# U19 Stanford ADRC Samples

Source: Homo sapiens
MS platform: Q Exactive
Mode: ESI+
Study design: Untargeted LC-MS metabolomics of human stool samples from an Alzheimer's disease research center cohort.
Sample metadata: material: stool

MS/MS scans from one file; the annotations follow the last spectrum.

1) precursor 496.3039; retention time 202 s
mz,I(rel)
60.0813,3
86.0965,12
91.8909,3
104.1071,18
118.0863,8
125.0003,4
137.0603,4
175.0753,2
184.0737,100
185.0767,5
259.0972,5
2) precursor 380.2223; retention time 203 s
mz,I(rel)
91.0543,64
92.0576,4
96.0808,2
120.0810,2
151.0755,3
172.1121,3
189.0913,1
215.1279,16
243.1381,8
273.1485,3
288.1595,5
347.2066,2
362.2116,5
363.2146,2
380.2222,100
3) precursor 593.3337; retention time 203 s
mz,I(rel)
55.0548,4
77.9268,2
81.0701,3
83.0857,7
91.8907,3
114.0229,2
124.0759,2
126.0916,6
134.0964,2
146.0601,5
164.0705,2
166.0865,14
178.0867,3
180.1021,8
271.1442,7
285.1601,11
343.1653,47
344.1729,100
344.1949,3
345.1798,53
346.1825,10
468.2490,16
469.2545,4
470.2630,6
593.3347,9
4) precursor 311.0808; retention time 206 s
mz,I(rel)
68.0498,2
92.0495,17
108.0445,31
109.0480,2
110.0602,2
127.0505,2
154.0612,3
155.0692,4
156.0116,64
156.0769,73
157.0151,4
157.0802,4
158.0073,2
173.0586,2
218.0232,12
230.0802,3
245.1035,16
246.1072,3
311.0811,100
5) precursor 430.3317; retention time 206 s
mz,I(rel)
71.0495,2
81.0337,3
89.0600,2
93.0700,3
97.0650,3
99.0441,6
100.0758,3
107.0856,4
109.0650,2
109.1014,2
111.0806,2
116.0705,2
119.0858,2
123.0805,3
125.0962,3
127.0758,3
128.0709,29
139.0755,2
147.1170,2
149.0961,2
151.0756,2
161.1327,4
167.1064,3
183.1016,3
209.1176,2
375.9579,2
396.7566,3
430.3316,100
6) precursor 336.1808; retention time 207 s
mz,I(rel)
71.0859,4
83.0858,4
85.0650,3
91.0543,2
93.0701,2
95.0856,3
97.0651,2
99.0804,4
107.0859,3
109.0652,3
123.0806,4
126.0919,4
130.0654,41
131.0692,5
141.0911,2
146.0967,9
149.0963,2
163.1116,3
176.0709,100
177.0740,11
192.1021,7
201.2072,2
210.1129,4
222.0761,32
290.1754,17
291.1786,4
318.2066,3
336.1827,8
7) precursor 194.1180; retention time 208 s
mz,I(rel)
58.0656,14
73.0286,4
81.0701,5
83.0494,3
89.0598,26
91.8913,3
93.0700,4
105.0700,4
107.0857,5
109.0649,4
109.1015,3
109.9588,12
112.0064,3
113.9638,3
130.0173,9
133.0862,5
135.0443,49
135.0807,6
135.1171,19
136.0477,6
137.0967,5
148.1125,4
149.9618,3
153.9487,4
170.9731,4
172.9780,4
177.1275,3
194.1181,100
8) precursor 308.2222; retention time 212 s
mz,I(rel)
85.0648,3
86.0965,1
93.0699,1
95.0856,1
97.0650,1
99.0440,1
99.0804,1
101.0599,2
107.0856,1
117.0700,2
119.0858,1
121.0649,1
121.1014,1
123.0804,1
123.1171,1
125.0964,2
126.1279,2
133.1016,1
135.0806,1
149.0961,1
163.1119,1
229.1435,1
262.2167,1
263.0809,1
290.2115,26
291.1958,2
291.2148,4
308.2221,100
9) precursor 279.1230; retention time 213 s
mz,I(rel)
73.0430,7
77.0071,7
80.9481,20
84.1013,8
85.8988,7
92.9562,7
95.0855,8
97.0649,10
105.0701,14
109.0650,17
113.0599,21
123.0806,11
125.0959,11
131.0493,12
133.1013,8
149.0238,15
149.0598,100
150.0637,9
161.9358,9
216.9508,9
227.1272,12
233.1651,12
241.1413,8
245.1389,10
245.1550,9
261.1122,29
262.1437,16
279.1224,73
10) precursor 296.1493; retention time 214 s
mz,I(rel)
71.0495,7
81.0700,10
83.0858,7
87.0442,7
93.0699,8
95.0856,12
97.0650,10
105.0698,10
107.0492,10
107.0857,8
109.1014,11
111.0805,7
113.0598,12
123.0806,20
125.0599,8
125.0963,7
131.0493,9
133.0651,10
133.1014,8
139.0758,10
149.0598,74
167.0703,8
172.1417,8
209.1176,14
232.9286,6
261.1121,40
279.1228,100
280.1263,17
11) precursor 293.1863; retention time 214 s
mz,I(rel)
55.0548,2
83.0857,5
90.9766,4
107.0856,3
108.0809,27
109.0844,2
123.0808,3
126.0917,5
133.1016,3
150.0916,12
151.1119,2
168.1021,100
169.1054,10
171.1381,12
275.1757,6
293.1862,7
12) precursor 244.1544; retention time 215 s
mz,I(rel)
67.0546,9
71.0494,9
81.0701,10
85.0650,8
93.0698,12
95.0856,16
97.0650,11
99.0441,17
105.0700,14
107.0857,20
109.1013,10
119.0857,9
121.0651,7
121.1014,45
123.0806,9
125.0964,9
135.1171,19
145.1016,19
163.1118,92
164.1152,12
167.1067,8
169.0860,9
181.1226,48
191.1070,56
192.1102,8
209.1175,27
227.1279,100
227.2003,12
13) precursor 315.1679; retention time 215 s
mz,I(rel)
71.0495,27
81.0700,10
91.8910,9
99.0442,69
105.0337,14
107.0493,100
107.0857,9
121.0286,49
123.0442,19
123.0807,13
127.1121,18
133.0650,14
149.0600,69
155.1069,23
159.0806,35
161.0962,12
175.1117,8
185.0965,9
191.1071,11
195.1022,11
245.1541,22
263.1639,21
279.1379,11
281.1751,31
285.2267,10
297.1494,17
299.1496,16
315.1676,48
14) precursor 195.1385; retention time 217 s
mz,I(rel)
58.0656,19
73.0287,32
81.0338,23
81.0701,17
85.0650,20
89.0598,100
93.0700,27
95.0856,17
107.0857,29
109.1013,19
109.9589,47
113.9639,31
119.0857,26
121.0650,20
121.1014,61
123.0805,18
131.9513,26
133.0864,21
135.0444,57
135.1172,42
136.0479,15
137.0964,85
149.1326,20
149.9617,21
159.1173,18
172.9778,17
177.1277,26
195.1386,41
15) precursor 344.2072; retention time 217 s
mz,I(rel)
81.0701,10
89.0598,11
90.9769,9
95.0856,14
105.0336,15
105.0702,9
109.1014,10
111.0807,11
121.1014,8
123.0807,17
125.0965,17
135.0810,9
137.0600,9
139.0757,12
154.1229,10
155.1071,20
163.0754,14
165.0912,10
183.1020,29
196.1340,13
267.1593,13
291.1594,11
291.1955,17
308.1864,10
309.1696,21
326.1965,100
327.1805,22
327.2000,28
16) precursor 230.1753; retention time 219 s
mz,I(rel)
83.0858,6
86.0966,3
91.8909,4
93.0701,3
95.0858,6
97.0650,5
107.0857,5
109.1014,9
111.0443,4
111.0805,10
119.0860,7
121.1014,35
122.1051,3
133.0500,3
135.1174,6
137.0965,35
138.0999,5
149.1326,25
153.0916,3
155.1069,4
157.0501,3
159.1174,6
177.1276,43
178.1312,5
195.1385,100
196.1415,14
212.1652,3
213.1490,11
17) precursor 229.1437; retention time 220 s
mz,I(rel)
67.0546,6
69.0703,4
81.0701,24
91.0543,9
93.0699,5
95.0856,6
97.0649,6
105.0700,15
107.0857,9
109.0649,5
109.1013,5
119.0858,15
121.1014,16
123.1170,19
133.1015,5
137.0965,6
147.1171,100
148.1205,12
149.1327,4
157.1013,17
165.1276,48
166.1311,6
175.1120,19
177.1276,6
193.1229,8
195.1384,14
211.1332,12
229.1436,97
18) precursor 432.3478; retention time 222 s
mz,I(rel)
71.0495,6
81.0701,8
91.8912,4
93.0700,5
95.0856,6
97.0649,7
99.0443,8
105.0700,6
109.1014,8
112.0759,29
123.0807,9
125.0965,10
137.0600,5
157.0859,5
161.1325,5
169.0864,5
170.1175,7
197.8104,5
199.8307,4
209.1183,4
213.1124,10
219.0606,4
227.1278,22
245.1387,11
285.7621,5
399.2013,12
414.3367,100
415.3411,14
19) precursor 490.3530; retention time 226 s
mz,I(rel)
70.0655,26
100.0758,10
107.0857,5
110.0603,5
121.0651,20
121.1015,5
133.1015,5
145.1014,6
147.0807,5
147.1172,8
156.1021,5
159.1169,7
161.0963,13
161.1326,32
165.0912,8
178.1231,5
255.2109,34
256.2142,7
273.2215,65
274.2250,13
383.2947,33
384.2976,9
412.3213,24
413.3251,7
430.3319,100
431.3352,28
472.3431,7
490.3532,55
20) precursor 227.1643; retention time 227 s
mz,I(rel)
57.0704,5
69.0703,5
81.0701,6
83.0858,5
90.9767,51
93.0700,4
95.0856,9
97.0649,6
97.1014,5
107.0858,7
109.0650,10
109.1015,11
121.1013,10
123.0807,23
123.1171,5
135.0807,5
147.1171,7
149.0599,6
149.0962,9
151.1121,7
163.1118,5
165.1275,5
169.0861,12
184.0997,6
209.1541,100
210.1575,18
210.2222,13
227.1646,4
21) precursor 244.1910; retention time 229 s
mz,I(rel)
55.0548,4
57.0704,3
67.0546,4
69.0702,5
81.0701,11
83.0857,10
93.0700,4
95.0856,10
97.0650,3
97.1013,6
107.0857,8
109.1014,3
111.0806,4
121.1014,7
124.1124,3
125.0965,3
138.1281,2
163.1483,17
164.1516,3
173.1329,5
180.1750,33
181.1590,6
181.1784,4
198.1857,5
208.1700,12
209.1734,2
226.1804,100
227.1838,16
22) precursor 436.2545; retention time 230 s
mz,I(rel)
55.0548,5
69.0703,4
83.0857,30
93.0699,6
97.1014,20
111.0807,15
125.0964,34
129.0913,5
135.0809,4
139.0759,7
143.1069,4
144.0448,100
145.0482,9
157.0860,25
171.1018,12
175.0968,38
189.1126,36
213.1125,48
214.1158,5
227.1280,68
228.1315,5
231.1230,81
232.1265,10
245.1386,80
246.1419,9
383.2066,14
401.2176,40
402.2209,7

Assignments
1 (496.3039): [M+H]+ of PC 15:0, C23H46NO8P. Estimated probability 0.92.
Assigned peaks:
- 259.0972: C15H15O4+
- 184.0737: C5H15NO4P+
- 118.0863: C5H12NO2+
- 104.1071: C5H14NO+
- 86.0965: C5H12N+
2 (380.2223): Neutral formula C24H29NO3 ([M+H]+); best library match donepezil, SMILES COc1cc2c(cc1OC)C(=O)C(CC1CCN(Cc3ccccc3)CC1)C2. (Piperidines).
Assigned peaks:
- 380.2222: C24H30NO3+ (precursor)
- 362.2116: C24H28NO2+ loss of H2O
- 288.1595: C17H22NO3+ (piece *N1CCC(CC2Cc3cc(OC)c(OC)cc3C2=O)CC1)
- 273.1485: C17H21O3+ loss of C7H9N
- 243.1381: C16H19O2+ loss of C8H11NO
- 189.0913: C12H13O2+ loss of C12H17NO
- 172.1121: C12H14N+
- 151.0755: C9H11O2+
- 120.0810: C8H10N+
- 96.0808: C6H10N+
- 91.0543: C7H7+ benzyl/tropylium
3 (593.3337): Ion C33H45N4O6+, likely [M+H]+ of C33H44N4O6; structure open. Class: Tetrapyrroles and derivatives.
Assigned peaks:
- 593.3347: C33H45N4O6+ (precursor)
- 468.2490: C26H34N3O5+ loss of C7H11NO
- 344.1729: C19H24N2O4+•
- 343.1653: C19H23N2O4+
- 285.1601: C17H21N2O2+
- 271.1442: C16H19N2O2+
- 180.1021: C10H14NO2+
- 166.0865: C9H12NO2+
- 146.0601: C9H8NO+
- 126.0916: C7H12NO+
- 83.0857: C6H11+
Candidates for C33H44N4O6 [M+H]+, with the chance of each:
- Urobilinogen, CCC1=C(C)C(Cc2[nH]c(Cc3[nH]c(CC4NC(=O)C(C)=C4CC)c(C)c3CCC(=O)O)c(CCC(=O)O)c2C)NC1=O, p=0.49
- CCC=C(C)C(CC1=NC(=Cc2[nH]c(CC3NC(=O)C(C)=C3CC)c(C)c2CCC(=O)O)C(CCC(=O)O)=C1C)NC=O, p=0.04
- something else, p=0.47
4 (311.0808): Sulfadimethoxine, C12H14N4O4S, [M+H]+, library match (level 2). SMILES COc1cc(NS(=O)(=O)c2ccc(N)cc2)nc(OC)n1 Could also be Sulfadoxine (COc1ncnc(NS(=O)(=O)c2ccc(N)cc2)c1OC).
Assigned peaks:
- 311.0811: C12H15N4O4S+ (precursor)
- 245.1035: C12H13N4O2+ loss of H2O2S
- 218.0232: C6H8N3O4S+ loss of C6H7N
- 156.0769: C6H10N3O2+ loss of C6H5NO2S
- 156.0116: C6H6NO2S+ loss of C6H9N3O2
- 154.0612: C6H8N3O2+ loss of C6H7NO2S
- 127.0505: C5H7N2O2+ loss of C7H8N2O2S
- 110.0602: C6H8NO+
- 108.0445: C6H6NO+
- 92.0495: C6H6N+
5 (430.3317): Ion formula C27H44NO3+; adduct and structure open.
Assigned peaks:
- 430.3316: C27H44NO3+ (precursor)
- 209.1176: C12H17O3+
- 183.1016: C10H15O3+
- 167.1064: C10H15O2+
- 161.1327: C12H17+
- 151.0756: C9H11O2+
- 149.0961: C10H13O+
- 147.1170: C11H15+
- 139.0755: C8H11O2+
- 128.0709: C6H10NO2+
- 127.0758: C7H11O2+
- 125.0962: C8H13O+
- 123.0805: C8H11O+
- 119.0858: C9H11+
- 116.0705: C5H10NO2+
- 111.0806: C7H11O+
- 109.1014: C8H13+
- 109.0650: C7H9O+
- 107.0856: C8H11+
- 100.0758: C5H10NO+
- 99.0441: C5H7O2+
- 97.0650: C6H9O+
- 93.0700: C7H9+
- 81.0337: C5H5O+
- 71.0495: C4H7O+
6 (336.1808): Ion C18H26NO5+, likely [M+H]+ of C18H25NO5; structure open. Class: Carboxylic acids and derivatives. Estimated probability 0.97.
Assigned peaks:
- 336.1827: C18H26NO5+ (precursor)
- 290.1754: C17H24NO3+ loss of CH2O2
- 222.0761: C11H12NO4+ loss of C7H14O
- 192.1021: C11H14NO2+ loss of C7H12O3
- 176.0709: C10H10NO2+ loss of C8H16O3
- 146.0967: C10H12N+ loss of C8H14O5
- 130.0654: C9H8N+
- 123.0806: C8H11O+
- 83.0858: C6H11+
- 71.0859: C5H11+
Candidates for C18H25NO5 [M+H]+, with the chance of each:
- CCCCCC(=O)CC(NC(Cc1ccccc1)C(=O)O)C(=O)O (in silico), p=0.17
- something else, p=0.83
7 (194.1180): Ion formula C11H16NO2+; adduct and structure open. Estimated probability 0.99.
Assigned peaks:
- 194.1181: C11H16NO2+ (precursor)
- 148.1125: C10H14N+ loss of CH2O2
- 137.0967: C9H13O+ loss of C2H3NO
- 135.1171: C10H15+ loss of CHNO2
- 135.0807: C9H11O+ loss of C2H5NO
- 135.0443: C8H7O2+ loss of C3H9N
- 109.1015: C8H13+ loss of C3H3NO2
- 109.0649: C7H9O+ loss of C4H7NO
- 107.0857: C8H11+ loss of C3H5NO2
- 105.0700: C8H9+ loss of C3H7NO2
- 93.0700: C7H9+ loss of C4H7NO2
- 83.0494: C5H7O+ loss of C6H9NO
- 81.0701: C6H9+ loss of C5H7NO2
- 73.0286: C3H5O2+ loss of C8H11N
- 58.0656: C3H8N+ loss of C8H8O2
Candidates, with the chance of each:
- (3-carboxyphenyl)methyl-trimethylazanium, C[N+](C)(C)Cc1cccc(C(=O)O)c1 as [M]+, p=0.22
- (4-carboxyphenyl)methyl-trimethylazanium, C[N+](C)(C)Cc1ccc(C(=O)O)cc1 as [M]+, p=0.17
- 1,3-Benzodioxolylbutanamine, CCC(N)Cc1ccc2c(c1)OCO2 as [M+H]+, p=0.11
- C[N+](C)(C)CC(=O)c1ccc(O)cc1 as [M]+ (in silico), p=0.03
- something else, p=0.47
8 (308.2222): Ion formula C18H30NO3+; adduct and structure open.
Assigned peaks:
- 308.2221: C18H30NO3+ (precursor)
- 291.1958: C18H27O3+ loss of NH3
- 290.2115: C18H28NO2+ loss of H2O
- 262.2167: C17H28NO+ loss of CH2O2
- 135.0806: C9H11O+ loss of C9H19NO2
- 133.1016: C10H13+ loss of C8H17NO3
- 126.1279: C8H16N+ loss of C10H14O3
- 125.0964: C8H13O+ loss of C10H17NO2
- 123.1171: C9H15+ loss of C9H15NO3
- 121.0649: C8H9O+ loss of C10H21NO2
- 119.0858: C9H11+ loss of C9H19NO3
- 117.0700: C9H9+ loss of C9H21NO3
- 107.0856: C8H11+
- 101.0599: C5H9O2+
- 99.0440: C5H7O2+
- 95.0856: C7H11+
- 86.0965: C5H12N+
- 85.0648: C5H9O+
9 (279.1230): Ion formula C15H19O5+; adduct and structure open. Estimated probability 0.99.
Assigned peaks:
- 279.1224: C15H19O5+ (precursor)
- 261.1122: C15H17O4+ loss of H2O
- 149.0598: C9H9O2+ loss of C6H10O3
- 149.0238: C8H5O3+ loss of C7H14O2
- 133.1013: C10H13+ loss of C5H6O5
- 131.0493: C9H7O+ loss of C6H12O4
- 125.0959: C8H13O+ loss of C7H6O4
- 123.0806: C8H11O+ loss of C7H8O4
- 113.0599: C6H9O2+ loss of C9H10O3
- 109.0650: C7H9O+ loss of C8H10O4
- 105.0701: C8H9+ loss of C7H10O5
- 97.0649: C6H9O+ loss of C9H10O4
- 95.0855: C7H11+ loss of C8H8O5
10 (296.1493): Ion C15H22NO5+, likely [M+NH4]+ of C15H18O5; structure open. Estimated probability 0.96.
Assigned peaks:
- 279.1228: C15H19O5+ loss of NH3
- 261.1121: C15H17O4+ loss of H2O + NH3
- 209.1176: C12H17O3+ loss of C3H5NO2
- 167.0703: C9H11O3+ loss of C6H11NO2
- 149.0598: C9H9O2+ loss of C6H13NO3
- 139.0758: C8H11O2+ loss of C7H11NO3
- 133.1014: C10H13+ loss of C5H9NO5
- 133.0651: C9H9O+ loss of C6H13NO4
- 131.0493: C9H7O+ loss of C6H15NO4
- 125.0963: C8H13O+ loss of C7H9NO4
- 125.0599: C7H9O2+ loss of C8H13NO3
- 123.0806: C8H11O+ loss of C7H11NO4
- 113.0598: C6H9O2+ loss of C9H13NO3
- 111.0805: C7H11O+ loss of C8H11NO4
- 109.1014: C8H13+ loss of C7H9NO5
- 107.0857: C8H11+ loss of C7H11NO5
- 107.0492: C7H7O+ loss of C8H15NO4
- 105.0698: C8H9+ loss of C7H13NO5
- 97.0650: C6H9O+ loss of C9H13NO4
- 95.0856: C7H11+
- 93.0699: C7H9+
- 87.0442: C4H7O2+
- 83.0858: C6H11+
- 81.0700: C6H9+
- 71.0495: C4H7O+
11 (293.1863): Ion formula C16H25N2O3+; adduct and structure open. Estimated probability 0.98.
Assigned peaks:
- 293.1862: C16H25N2O3+ (precursor)
- 275.1757: C16H23N2O2+ loss of H2O
- 171.1381: C10H19O2+ loss of C6H6N2O
- 168.1021: C9H14NO2+ loss of C7H11NO
- 150.0916: C9H12NO+ loss of C7H13NO2
- 126.0917: C7H12NO+ loss of C9H13NO2
- 108.0809: C7H10N+ loss of C9H15NO3
- 83.0857: C6H11+
12 (244.1544): Ion formula C12H22NO4+; adduct and structure open. Estimated probability 1.00.
Assigned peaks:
- 227.1279: C12H19O4+ loss of NH3
- 209.1175: C12H17O3+ loss of H2O + NH3
- 191.1070: C12H15O2+ loss of 2 H2O + NH3
- 181.1226: C11H17O2+ loss of CH5NO2
- 169.0860: C9H13O3+ loss of C3H9NO
- 167.1067: C10H15O2+ loss of C2H7NO2
- 163.1118: C11H15O+ loss of CH7NO3
- 145.1016: C11H13+ loss of CH9NO4
- 135.1171: C10H15+ loss of C2H7NO4
- 125.0964: C8H13O+ loss of C4H9NO3
- 123.0806: C8H11O+ loss of C4H11NO3
- 121.1014: C9H13+ loss of C3H9NO4
- 121.0651: C8H9O+ loss of C4H13NO3
- 119.0857: C9H11+ loss of C3H11NO4
- 109.1013: C8H13+ loss of C4H9NO4
- 107.0857: C8H11+ loss of C4H11NO4
- 105.0700: C8H9+ loss of C4H13NO4
- 99.0441: C5H7O2+ loss of C7H15NO2
- 97.0650: C6H9O+ loss of C6H13NO3
- 95.0856: C7H11+ loss of C5H11NO4
- 93.0698: C7H9+ loss of C5H13NO4
- 85.0650: C5H9O+ loss of C7H13NO3
- 81.0701: C6H9+ loss of C6H13NO4
- 71.0494: C4H7O+ loss of C8H15NO3
- 67.0546: C5H7+ loss of C7H15NO4
13 (315.1679): Ion formula C16H24N2NaO3+; adduct and structure open. Another ion of the same compound would help confirm this.
Assigned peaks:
- 315.1676: C16H24N2NaO3+ (precursor)
- 299.1496: C16H22NNaO3+•
- 263.1639: C16H23O3+ loss of HN2Na
- 245.1541: C16H21O2+ loss of H3N2NaO
- 195.1022: C11H15O3+ loss of C5H9N2Na
- 191.1071: C12H15O2+ loss of C4H9N2NaO
- 185.0965: C13H13O+ loss of C3H11N2NaO2
- 175.1117: C12H15O+ loss of C4H9N2NaO2
- 161.0962: C11H13O+ loss of C5H11N2NaO2
- 159.0806: C11H11O+ loss of C5H13N2NaO2
- 155.1069: C9H15O2+ loss of C7H9N2NaO
- 149.0600: C9H9O2+ loss of C7H15N2NaO
- 133.0650: C9H9O+ loss of C7H15N2NaO2
- 127.1121: C8H15O+ loss of C8H9N2NaO2
- 123.0807: C8H11O+ loss of C8H13N2NaO2
- 123.0442: C7H7O2+ loss of C9H17N2NaO
- 121.0286: C7H5O2+ loss of C9H19N2NaO
- 107.0857: C8H11+
- 107.0493: C7H7O+
- 105.0337: C7H5O+
- 99.0442: C5H7O2+
- 81.0700: C6H9+
- 71.0495: C4H7O+
14 (195.1385): Ion formula C12H19O2+; adduct and structure open. Estimated probability 1.00.
Assigned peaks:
- 195.1386: C12H19O2+ (precursor)
- 177.1277: C12H17O+ loss of H2O
- 159.1173: C12H15+ loss of 2 H2O
- 149.1326: C11H17+ loss of CH2O2
- 137.0964: C9H13O+ loss of C3H6O
- 135.1172: C10H15+ loss of C2H4O2
- 123.0805: C8H11O+ loss of C4H8O
- 121.1014: C9H13+ loss of C3H6O2
- 121.0650: C8H9O+ loss of C4H10O
- 119.0857: C9H11+ loss of C3H8O2
- 109.1013: C8H13+ loss of C4H6O2
- 107.0857: C8H11+ loss of C4H8O2
- 95.0856: C7H11+ loss of C5H8O2
- 93.0700: C7H9+ loss of C5H10O2
- 85.0650: C5H9O+ loss of C7H10O
- 81.0701: C6H9+ loss of C6H10O2
- 81.0338: C5H5O+ loss of C7H14O
- 73.0287: C3H5O2+ loss of C9H14
15 (344.2072): Ion formula C17H30NO6+; adduct and structure open. Estimated probability 0.94.
Assigned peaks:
- 327.1805: C17H27O6+ loss of NH3
- 326.1965: C17H28NO5+ loss of H2O
- 309.1696: C17H25O5+ loss of H2O + NH3
- 308.1864: C17H26NO4+ loss of 2 H2O
- 291.1594: C17H23O4+ loss of 2 H2O + NH3
- 267.1593: C15H23O4+ loss of C2H7NO2
- 196.1340: C11H18NO2+ loss of C6H12O4
- 183.1020: C10H15O3+ loss of C7H15NO3
- 165.0912: C10H13O2+ loss of C7H17NO4
- 163.0754: C10H11O2+ loss of C7H19NO4
- 155.1071: C9H15O2+ loss of C8H15NO4
- 154.1229: C9H16NO+ loss of C8H14O5
- 139.0757: C8H11O2+
- 137.0600: C8H9O2+
- 135.0810: C9H11O+
- 125.0965: C8H13O+
- 123.0807: C8H11O+
- 121.1014: C9H13+
- 111.0807: C7H11O+
- 109.1014: C8H13+
- 105.0702: C8H9+
- 105.0336: C7H5O+
- 95.0856: C7H11+
- 89.0598: C4H9O2+
- 81.0701: C6H9+
16 (230.1753): Ion C12H24NO3+, likely [M+NH4]+ of C12H20O3; structure open. Class: Lactones.
Assigned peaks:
- 213.1490: C12H21O3+ loss of NH3
- 195.1385: C12H19O2+ loss of H2O + NH3
- 177.1276: C12H17O+ loss of 2 H2O + NH3
- 159.1174: C12H15+ loss of H9NO3
- 155.1069: C9H15O2+ loss of C3H9NO
- 149.1326: C11H17+ loss of CH7NO3
- 137.0965: C9H13O+ loss of C3H11NO2
- 135.1174: C10H15+ loss of C2H9NO3
- 121.1014: C9H13+ loss of C3H11NO3
- 119.0860: C9H11+ loss of C3H13NO3
- 111.0805: C7H11O+ loss of C5H13NO2
- 109.1014: C8H13+ loss of C4H11NO3
- 107.0857: C8H11+ loss of C4H13NO3
- 97.0650: C6H9O+ loss of C6H15NO2
- 95.0858: C7H11+ loss of C5H13NO3
- 83.0858: C6H11+ loss of C6H13NO3
17 (229.1437): Level 3: C12H20O4 | [M+H]+ | FA 12:2;O2 or isomer. Only the carbons, unsaturation and extra oxygens of the chain are known.
Assigned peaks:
- 229.1436: C12H21O4+ (precursor)
- 193.1229: C12H17O2+ loss of 2 H2O
- 175.1120: C12H15O+ loss of 3 H2O
- 165.1276: C11H17O+ loss of CH2O2 + H2O
- 157.1013: C12H13+ loss of H8O4
- 147.1171: C11H15+ loss of CH6O4
- 133.1015: C10H13+ loss of C2H8O4
- 123.1170: C9H15+ loss of C3H6O4
- 121.1014: C9H13+ loss of C3H8O4
- 119.0858: C9H11+ loss of C3H10O4
- 109.1013: C8H13+ loss of C4H8O4
- 109.0649: C7H9O+ loss of C5H12O3
- 107.0857: C8H11+ loss of C4H10O4
- 105.0700: C8H9+ loss of C4H12O4
- 97.0649: C6H9O+ loss of C6H12O3
- 95.0856: C7H11+ loss of C5H10O4
- 93.0699: C7H9+ loss of C5H12O4
- 91.0543: C7H7+ loss of C5H14O4
- 81.0701: C6H9+ loss of C6H12O4
- 69.0703: C5H9+ loss of C7H12O4
- 67.0546: C5H7+ loss of C7H14O4
18 (432.3478): Ion C27H46NO3+, likely [M+H]+ of C27H45NO3; structure open. Class: Steroids and steroid derivatives.
Assigned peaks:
- 414.3367: C27H44NO2+ loss of H2O
- 209.1183: C12H17O3+
- 170.1175: C9H16NO2+
- 169.0864: C9H13O3+
- 161.1325: C12H17+
- 157.0859: C8H13O3+
- 137.0600: C8H9O2+
- 125.0965: C8H13O+
- 123.0807: C8H11O+
- 112.0759: C6H10NO+
- 109.1014: C8H13+
- 105.0700: C8H9+
- 99.0443: C5H7O2+
- 97.0649: C6H9O+
- 95.0856: C7H11+
- 93.0700: C7H9+
- 81.0701: C6H9+
- 71.0495: C4H7O+
Candidates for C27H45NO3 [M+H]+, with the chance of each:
- Peimine, CC1CCC2N(C1)CC1C3CC4C(CC(O)C5CC(O)CCC54C)C3CCC1C2(C)O, p=0.29
- CC(CCC(=O)NC1CC1)C1CCC2C3CCC4CC(O)CCC4(C)C3CC(O)C12C, p=0.10
- CC1CCC2C(C)C3CCC4(O)C(CC5C4CC(O)C4CC(O)CCC45C)C3CN2C1, p=0.05
- CC(CC(=O)N1CCOCC1)C1CCC2C3CCC4CC(O)CCC4(C)C3CCC12C, p=0.04
- something else, p=0.52
19 (490.3530): Ion formula C29H48NO5+; adduct and structure open. Class: Steroids and steroid derivatives. Estimated probability 1.00.
Assigned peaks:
- 490.3532: C29H48NO5+ (precursor)
- 472.3431: C29H46NO4+ loss of H2O
- 430.3319: C27H44NO3+ loss of C2H4O2
- 412.3213: C27H42NO2+ loss of C2H6O3
- 383.2947: C26H39O2+ loss of C3H9NO3
- 273.2215: C19H29O+
- 255.2109: C19H27+
- 178.1231: C11H16NO+
- 165.0912: C10H13O2+
- 161.1326: C12H17+
- 161.0963: C11H13O+
- 159.1169: C12H15+
- 156.1021: C8H14NO2+
- 147.1172: C11H15+
- 147.0807: C10H11O+
- 145.1014: C11H13+
- 133.1015: C10H13+
- 121.1015: C9H13+
- 121.0651: C8H9O+
- 110.0603: C6H8NO+
- 107.0857: C8H11+
- 100.0758: C5H10NO+
- 70.0655: C4H8N+
20 (227.1643): Ion C13H23O3+, likely [M+H]+ of C13H22O3; structure open.
Assigned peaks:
- 227.1646: C13H23O3+ (precursor)
- 209.1541: C13H21O2+ loss of H2O
- 169.0861: C9H13O3+ loss of C4H10
- 165.1275: C11H17O+ loss of C2H6O2
- 163.1118: C11H15O+ loss of C2H8O2
- 151.1121: C10H15O+ loss of C3H8O2
- 149.0962: C10H13O+ loss of C3H10O2
- 147.1171: C11H15+ loss of C2H8O3
- 123.1171: C9H15+ loss of C4H8O3
- 123.0807: C8H11O+ loss of C5H12O2
- 121.1013: C9H13+ loss of C4H10O3
- 109.1015: C8H13+ loss of C5H10O3
- 109.0650: C7H9O+ loss of C6H14O2
- 107.0858: C8H11+ loss of C5H12O3
- 97.1014: C7H13+ loss of C6H10O3
- 97.0649: C6H9O+ loss of C7H14O2
- 95.0856: C7H11+ loss of C6H12O3
- 93.0700: C7H9+ loss of C6H14O3
- 83.0858: C6H11+ loss of C7H12O3
- 81.0701: C6H9+ loss of C7H14O3
- 69.0703: C5H9+ loss of C8H14O3
- 57.0704: C4H9+ loss of C9H14O3
21 (244.1910): Ion C13H26NO3+, likely [M+H]+ of C13H25NO3; structure open. Class: Fatty Acyls.
Assigned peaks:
- 226.1804: C13H24NO2+ loss of H2O
- 208.1700: C13H22NO+ loss of 2 H2O
- 198.1857: C12H24NO+ loss of CH2O2
- 181.1590: C12H21O+ loss of CH5NO2
- 180.1750: C12H22N+ loss of CH2O2 + H2O
- 173.1329: C13H17+ loss of H9NO3
- 163.1483: C12H19+ loss of CH7NO3
- 121.1014: C9H13+ loss of C4H13NO3
- 107.0857: C8H11+ loss of C5H15NO3
- 97.1013: C7H13+ loss of C6H13NO3
- 95.0856: C7H11+ loss of C6H15NO3
- 93.0700: C7H9+ loss of C6H17NO3
- 83.0857: C6H11+ loss of C7H15NO3
- 81.0701: C6H9+ loss of C7H17NO3
- 69.0702: C5H9+ loss of C8H17NO3
Candidates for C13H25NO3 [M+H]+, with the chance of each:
- 13-amino-13-oxotridecanoic acid, NC(=O)CCCCCCCCCCCC(=O)O (in silico), p=0.21
- something else, p=0.79
22 (436.2545): Ion formula C20H38NO9+; adduct and structure open. Class: Glycerolipids.
Assigned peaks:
- 401.2176: C20H33O8+ loss of H2O + NH3
- 383.2066: C20H31O7+ loss of 2 H2O + NH3
- 245.1386: C12H21O5+ loss of C8H17NO4
- 231.1230: C11H19O5+
- 227.1280: C12H19O4+
- 213.1125: C11H17O4+
- 189.1126: C9H17O4+
- 175.0968: C8H15O4+
- 171.1018: C9H15O3+
- 157.0860: C8H13O3+
- 143.1069: C8H15O2+
- 139.0759: C8H11O2+
- 135.0809: C9H11O+
- 129.0913: C7H13O2+
- 125.0964: C8H13O+
- 111.0807: C7H11O+
- 97.1014: C7H13+
- 93.0699: C7H9+
- 83.0857: C6H11+
- 69.0703: C5H9+
- 55.0548: C4H7+
